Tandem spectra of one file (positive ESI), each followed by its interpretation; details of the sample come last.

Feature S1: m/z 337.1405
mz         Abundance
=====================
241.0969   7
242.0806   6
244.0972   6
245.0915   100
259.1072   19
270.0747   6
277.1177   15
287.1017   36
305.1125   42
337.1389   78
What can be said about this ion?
Composition C16H21N2O6+; not identified further. Estimated probability 0.94. RT 4.4 min.
Fragment ions: 241.0969: C14H13N2O2+ loss of C2H8O4; 242.0806: C14H12NO3+ loss of C2H9NO3; 245.0915: C13H13N2O3+ loss of C3H8O3; 259.1072: C14H15N2O3+ loss of C2H6O3; 270.0747: C15H12NO4+ loss of CH9NO2; 277.1177: C14H17N2O4+ loss of C2H4O2; 287.1017: C15H15N2O4+ loss of CH6O2; 305.1125: C15H17N2O5+ loss of CH4O; 337.1389: C16H21N2O6+ precursor

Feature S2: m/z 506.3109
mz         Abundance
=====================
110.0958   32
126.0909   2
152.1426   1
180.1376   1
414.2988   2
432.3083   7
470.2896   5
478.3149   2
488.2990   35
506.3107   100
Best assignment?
Ion formula probably C28H44NO7+. Estimated probability 0.61. RT 5.5 min.
Fragment ions: 110.0958: C7H12N+; 126.0909: C7H12NO+; 414.2988: C26H40NO3+ loss of C2H4O4; 432.3083: C26H42NO4+ loss of C2H2O3; 470.2896: C28H40NO5+ loss of 2 H2O; 478.3149: C27H44NO6+ loss of CO; 488.2990: C28H42NO6+ loss of H2O; 506.3107: C28H44NO7+ precursor

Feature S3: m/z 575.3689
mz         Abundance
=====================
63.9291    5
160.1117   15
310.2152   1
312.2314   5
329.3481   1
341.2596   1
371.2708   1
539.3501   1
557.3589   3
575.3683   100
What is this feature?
Not annotated. RT 4.6 min.

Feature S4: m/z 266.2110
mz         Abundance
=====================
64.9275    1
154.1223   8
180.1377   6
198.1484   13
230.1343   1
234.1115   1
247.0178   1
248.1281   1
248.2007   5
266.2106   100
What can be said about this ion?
Composition C16H28NO2+; not identified further. Estimated probability 0.99. RT 3.4 min.
Fragment ions: 154.1223: C9H16NO+; 180.1377: C11H18NO+ loss of C5H10O; 198.1484: C11H20NO2+ loss of C5H8; 248.2007: C16H26NO+ loss of H2O; 266.2106: C16H28NO2+ precursor

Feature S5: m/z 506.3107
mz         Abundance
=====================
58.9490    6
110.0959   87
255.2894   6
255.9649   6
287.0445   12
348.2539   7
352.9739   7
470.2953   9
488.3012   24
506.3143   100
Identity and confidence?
No confident match or formula. RT 5.7 min.

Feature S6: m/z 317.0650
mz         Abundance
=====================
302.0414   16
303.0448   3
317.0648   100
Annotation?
Composition C16H13O7+; not identified further. Class: Flavonoids. Estimated probability 1.00. RT 5.4 min.
Fragment ions: 302.0414: C15H10O7+•; 317.0648: C16H13O7+ precursor

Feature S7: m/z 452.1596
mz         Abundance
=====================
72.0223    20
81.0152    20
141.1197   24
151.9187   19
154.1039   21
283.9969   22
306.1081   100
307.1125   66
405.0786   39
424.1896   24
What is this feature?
Unassigned. RT 6.0 min.

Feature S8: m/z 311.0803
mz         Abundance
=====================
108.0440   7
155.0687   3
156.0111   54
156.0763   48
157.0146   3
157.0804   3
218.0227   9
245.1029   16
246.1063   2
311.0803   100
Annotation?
Putatively Sulfadimethoxine (C12H14N4O4S, [M+H]+): COc1cc(NS(=O)(=O)c2ccc(N)cc2)nc(OC)n1. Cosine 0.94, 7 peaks. RT 5.5 min.
Fragment ions: 108.0440: C6H6NO+; 156.0111: C6H6NO2S+ from *S(=O)(=O)c1ccc(N)cc1; 156.0763: C6H10N3O2+ from *Nc1cc(OC)nc(OC)n1; 218.0227: C6H8N3O4S+ from *S(=O)(=O)Nc1cc(OC)nc(OC)n1; 245.1029: C12H13N4O2+ loss of H2O2S; 311.0803: C12H15N4O4S+ precursor

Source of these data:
Source given for the study: environmental samples
Acquired on: LTQ Orbitrap Elite
Preparation in this study: Seawater dissolved organic matter extracted by PPL solid-phase extraction; DDA LC-MS/MS in positive mode on an LTQ Orbitrap Elite.
Run details: extract: PPL solid-phase extraction; material: seawater dissolved organic matter; setting: coastal pier, diel sampling; method: positive mode DDA LC-MS/MS, LTQ Orbitrap Elite
Study: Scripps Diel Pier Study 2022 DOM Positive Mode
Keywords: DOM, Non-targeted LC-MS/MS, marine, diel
